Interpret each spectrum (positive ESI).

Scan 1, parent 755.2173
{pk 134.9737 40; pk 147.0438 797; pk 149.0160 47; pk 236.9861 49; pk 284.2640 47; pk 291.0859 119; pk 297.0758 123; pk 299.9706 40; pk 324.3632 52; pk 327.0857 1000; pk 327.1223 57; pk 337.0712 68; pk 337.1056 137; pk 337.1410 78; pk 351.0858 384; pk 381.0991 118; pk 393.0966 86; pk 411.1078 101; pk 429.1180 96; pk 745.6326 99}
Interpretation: Ion C37H39O17+, likely [M+H]+ of C37H38O17; structure open. Likely class: Flavonoids. Retention time: 285 s.
Structure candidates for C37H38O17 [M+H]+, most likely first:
- COc1cc2oc(-c3ccc(O)cc3)cc(=O)c2c(O)c1C1OC(CO)C(O)C(O)C1OC1OC(COC(=O)C=Cc2ccc(O)cc2)C(O)C(O)C1O (18%)
- none of these (82%)
Assigned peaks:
- 147.0438: C9H7O2+
- 291.0859: C15H15O6+
- 297.0758: C17H13O5+
- 327.0857: C18H15O6+
- 327.1223: C19H19O5+
- 337.0712: C19H13O6+
- 337.1056: C20H17O5+
- 351.0858: C20H15O6+
- 381.0991: C21H17O7+
- 393.0966: C22H17O7+
- 411.1078: C22H19O8+
- 429.1180: C22H21O9+

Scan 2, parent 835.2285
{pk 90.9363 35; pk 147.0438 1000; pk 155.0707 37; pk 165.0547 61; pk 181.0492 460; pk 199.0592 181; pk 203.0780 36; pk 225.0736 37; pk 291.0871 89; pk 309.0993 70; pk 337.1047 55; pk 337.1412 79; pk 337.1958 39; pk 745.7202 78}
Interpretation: Composition C38H43O21+; not identified further. This ion alone may not settle the call. Retention time: 293 s.
Assigned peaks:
- 147.0438: C9H7O2+
- 165.0547: C9H9O3+
- 181.0492: C9H9O4+
- 291.0871: C15H15O6+

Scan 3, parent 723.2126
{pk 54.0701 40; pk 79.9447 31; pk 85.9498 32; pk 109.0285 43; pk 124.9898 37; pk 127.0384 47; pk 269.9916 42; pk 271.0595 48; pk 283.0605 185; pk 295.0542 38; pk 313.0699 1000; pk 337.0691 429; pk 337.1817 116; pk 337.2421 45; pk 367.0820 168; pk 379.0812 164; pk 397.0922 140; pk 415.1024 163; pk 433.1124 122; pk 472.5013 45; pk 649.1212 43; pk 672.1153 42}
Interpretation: Composition C33H39O18+; not identified further. Retention time: 311 s.
Assigned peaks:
- 109.0285: C6H5O2+
- 127.0384: C6H7O3+
- 271.0595: C15H11O5+
- 283.0605: C16H11O5+
- 313.0699: C17H13O6+
- 337.1817: C22H25O3+
- 367.0820: C20H15O7+
- 379.0812: C21H15O7+
- 397.0922: C21H17O8+
- 415.1024: C21H19O9+
- 433.1124: C21H21O10+

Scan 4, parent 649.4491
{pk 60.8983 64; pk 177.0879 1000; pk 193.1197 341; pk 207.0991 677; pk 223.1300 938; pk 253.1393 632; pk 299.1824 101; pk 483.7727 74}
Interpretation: No annotation. Retention time: 436 s.

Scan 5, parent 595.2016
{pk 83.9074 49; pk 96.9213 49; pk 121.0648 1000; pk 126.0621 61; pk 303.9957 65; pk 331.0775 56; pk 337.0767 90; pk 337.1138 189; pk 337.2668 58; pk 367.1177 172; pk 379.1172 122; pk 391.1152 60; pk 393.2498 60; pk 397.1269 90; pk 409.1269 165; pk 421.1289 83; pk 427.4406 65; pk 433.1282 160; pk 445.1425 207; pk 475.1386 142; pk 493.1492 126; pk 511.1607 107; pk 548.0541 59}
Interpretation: Composition C28H35O14+; not identified further. Retention time: 294 s.
Assigned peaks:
- 121.0648: C8H9O+
- 337.0767: C12H17O11+
- 337.1138: C13H21O10+
- 367.1177: C21H19O6+
- 397.1269: C22H21O7+ (loss of C6H14O7)
- 433.1282: C25H21O7+ (loss of C3H14O7)
- 475.1386: C27H23O8+ (loss of CH12O6)
- 493.1492: C27H25O9+ (loss of CH10O5)
- 511.1607: C27H27O10+ (loss of CH8O4)

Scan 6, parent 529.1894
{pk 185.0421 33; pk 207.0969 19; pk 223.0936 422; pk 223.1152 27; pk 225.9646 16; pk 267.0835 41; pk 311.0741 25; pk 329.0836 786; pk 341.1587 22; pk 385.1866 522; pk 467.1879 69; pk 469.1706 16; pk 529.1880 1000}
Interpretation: Ion C22H34NaO13+, likely [M+Na]+ of C22H34O13; structure open. Likely class: Saccharolipids. Retention time: 291 s.
Assigned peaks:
- 185.0421: C6H10NaO5+
- 223.0936: C10H16NaO4+
- 267.0835: C11H16NaO6+
- 329.0836: C12H18NaO9+
- 385.1866: C19H29O8+ (loss of C3H5NaO5)
- 467.1879: C21H32NaO10+ (loss of CH2O3)
- 529.1880: C22H34NaO13+ precursor

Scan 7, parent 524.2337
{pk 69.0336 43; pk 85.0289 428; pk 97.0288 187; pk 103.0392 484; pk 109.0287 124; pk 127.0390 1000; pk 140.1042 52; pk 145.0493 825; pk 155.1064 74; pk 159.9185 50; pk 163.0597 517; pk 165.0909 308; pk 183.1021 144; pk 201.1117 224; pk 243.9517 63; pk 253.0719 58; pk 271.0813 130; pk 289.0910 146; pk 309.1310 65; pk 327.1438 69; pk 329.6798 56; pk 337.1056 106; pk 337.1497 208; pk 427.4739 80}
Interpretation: Ion C22H38NO13+, likely [M+NH4]+ of C22H34O13; structure open. Retention time: 289 s.
Assigned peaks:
- 69.0336: C4H5O+
- 85.0289: C4H5O2+
- 97.0288: C5H5O2+
- 103.0392: C4H7O3+
- 109.0287: C6H5O2+
- 127.0390: C6H7O3+
- 145.0493: C6H9O4+
- 155.1064: C9H15O2+
- 163.0597: C6H11O5+
- 165.0909: C10H13O2+
- 183.1021: C10H15O3+
- 201.1117: C10H17O4+
- 253.0719: C12H13O6+
- 271.0813: C12H15O7+
- 289.0910: C12H17O8+
- 327.1438: C16H23O7+ (loss of C6H15NO6)
- 337.1497: C14H25O9+ (loss of C8H13NO4)

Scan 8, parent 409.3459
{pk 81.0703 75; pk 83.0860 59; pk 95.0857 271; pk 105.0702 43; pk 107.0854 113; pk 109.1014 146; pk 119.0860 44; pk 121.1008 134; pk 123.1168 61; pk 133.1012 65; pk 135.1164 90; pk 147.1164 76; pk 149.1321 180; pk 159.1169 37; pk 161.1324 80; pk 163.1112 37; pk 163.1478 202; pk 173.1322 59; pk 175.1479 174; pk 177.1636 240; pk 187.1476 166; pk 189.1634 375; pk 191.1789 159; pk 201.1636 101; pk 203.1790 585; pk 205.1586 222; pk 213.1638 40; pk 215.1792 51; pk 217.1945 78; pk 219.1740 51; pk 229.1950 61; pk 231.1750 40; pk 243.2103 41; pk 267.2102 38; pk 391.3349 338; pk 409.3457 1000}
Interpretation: Level 3: related to the [M+H-H2O]+ ion of methyl betulonate, C=C(C)C1CCC2(C(=O)OC)CCC3(C)C(CCC4C5(C)CCC(=O)C(C)(C)C5CCC43C)C12, with -C2H2O (-42.0106 Da). Ion formula C29H45O+. The link is tentative. Retention time: 444 s.
Assigned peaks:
- 81.0703: C6H9+
- 95.0857: C7H11+
- 105.0702: C8H9+
- 107.0854: C8H11+
- 109.1014: C8H13+
- 119.0860: C9H11+
- 121.1008: C9H13+
- 123.1168: C9H15+
- 133.1012: C10H13+
- 135.1164: C10H15+
- 147.1164: C11H15+
- 149.1321: C11H17+
- 159.1169: C12H15+
- 161.1324: C12H17+
- 163.1478: C12H19+
- 173.1322: C13H17+
- 175.1479: C13H19+
- 177.1636: C13H21+
- 187.1476: C14H19+
- 189.1634: C14H21+
- 191.1789: C14H23+
- 201.1636: C15H21+
- 203.1790: C15H23+
- 205.1586: C14H21O+
- 213.1638: C16H21+ (loss of C13H24O)
- 215.1792: C16H23+ (loss of C13H22O)
- 217.1945: C16H25+ (loss of C13H20O)
- 229.1950: C17H25+ (loss of C12H20O)
- 231.1750: C16H23O+ (loss of C13H22)
- 267.2102: C20H27+ (loss of C9H18O)
- 391.3349: C29H43+ (loss of H2O)
- 409.3457: C29H45O+ precursor

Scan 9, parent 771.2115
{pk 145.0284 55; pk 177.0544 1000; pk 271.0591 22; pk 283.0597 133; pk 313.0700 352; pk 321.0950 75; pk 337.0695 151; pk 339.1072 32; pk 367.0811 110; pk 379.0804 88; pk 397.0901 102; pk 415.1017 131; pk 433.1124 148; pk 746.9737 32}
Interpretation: Composition C37H39O18+; not identified further. Likely class: Flavonoids. Retention time: 275 s.
Assigned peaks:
- 145.0284: C9H5O2+
- 177.0544: C10H9O3+
- 283.0597: C16H11O5+
- 313.0700: C17H13O6+
- 337.0695: C19H13O6+
- 367.0811: C20H15O7+
- 379.0804: C21H15O7+
- 397.0901: C21H17O8+
- 415.1017: C21H19O9+
- 433.1124: C21H21O10+

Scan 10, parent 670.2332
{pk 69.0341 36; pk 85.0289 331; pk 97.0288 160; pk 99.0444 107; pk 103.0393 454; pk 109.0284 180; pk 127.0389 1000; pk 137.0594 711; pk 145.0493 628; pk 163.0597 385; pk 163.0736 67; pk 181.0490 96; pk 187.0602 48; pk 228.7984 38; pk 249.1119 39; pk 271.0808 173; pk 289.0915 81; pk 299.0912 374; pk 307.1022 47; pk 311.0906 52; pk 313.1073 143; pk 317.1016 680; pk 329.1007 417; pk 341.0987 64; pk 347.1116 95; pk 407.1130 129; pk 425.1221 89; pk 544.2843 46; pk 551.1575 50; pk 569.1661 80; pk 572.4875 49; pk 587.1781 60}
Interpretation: Ion C30H40NO16+, likely [M+NH4]+ of C30H36O16; structure open. Retention time: 272 s.
Structure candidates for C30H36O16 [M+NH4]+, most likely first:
- COc1cc(C2Oc3c(OC)cc(C(=O)O)cc3C2CO)ccc1OC1OC(COC(=O)CC(C)(O)CC(=O)O)C(O)C(O)C1O (in silico) (11%)
- none of these (89%)
Assigned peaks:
- 85.0289: C4H5O2+
- 97.0288: C5H5O2+
- 99.0444: C5H7O2+
- 103.0393: C4H7O3+
- 109.0284: C6H5O2+
- 127.0389: C6H7O3+
- 137.0594: C8H9O2+
- 145.0493: C6H9O4+
- 163.0597: C6H11O5+
- 181.0490: C9H9O4+
- 187.0602: C8H11O5+
- 271.0808: C12H15O7+
- 289.0915: C12H17O8+
- 299.0912: C17H15O5+
- 307.1022: C12H19O9+
- 311.0906: C18H15O5+
- 313.1073: C18H17O5+
- 317.1016: C17H17O6+
- 329.1007: C18H17O6+
- 347.1116: C18H19O7+
- 551.1575: C29H27O11+ (loss of CH13NO5)
- 569.1661: C29H29O12+ (loss of CH11NO4)
- 587.1781: C29H31O13+ (loss of CH9NO3)

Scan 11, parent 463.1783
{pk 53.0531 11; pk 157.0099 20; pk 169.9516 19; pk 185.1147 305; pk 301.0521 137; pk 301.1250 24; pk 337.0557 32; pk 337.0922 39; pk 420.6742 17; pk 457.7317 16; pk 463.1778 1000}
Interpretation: Ion C18H32NaO12+, likely [M+Na]+ of C18H32O12; structure open. Retention time: 278 s.
Assigned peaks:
- 157.0099: C4H6NaO5+
- 185.1147: C8H18NaO3+
- 301.0521: C10H14NaO9+ (loss of C8H18O3)
- 301.1250: C12H22NaO7+ (loss of C6H10O5)
- 463.1778: C18H32NaO12+ precursor

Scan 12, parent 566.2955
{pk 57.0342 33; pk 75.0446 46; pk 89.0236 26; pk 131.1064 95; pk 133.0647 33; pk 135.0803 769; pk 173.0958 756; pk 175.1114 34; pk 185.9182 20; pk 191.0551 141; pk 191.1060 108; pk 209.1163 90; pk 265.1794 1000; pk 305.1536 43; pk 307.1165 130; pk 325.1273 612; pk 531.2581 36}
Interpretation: Ion C29H44NO10+, likely [M+NH4]+ of C29H40O10; structure open. Likely class: Benzene and substituted derivatives. Retention time: 446 s.
Assigned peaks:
- 75.0446: C3H7O2+
- 131.1064: C7H15O2+
- 135.0803: C9H11O+
- 173.0958: C12H13O+
- 191.0551: C7H11O6+
- 191.1060: C12H15O2+
- 265.1794: C16H25O3+
- 305.1536: C21H21O2+
- 307.1165: C16H19O6+
- 325.1273: C16H21O7+

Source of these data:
Organism: Oxalis triangularis
Acquired on: Orbitrap Fusion
Setting: botanical garden, adult live plants
Material: stem
Data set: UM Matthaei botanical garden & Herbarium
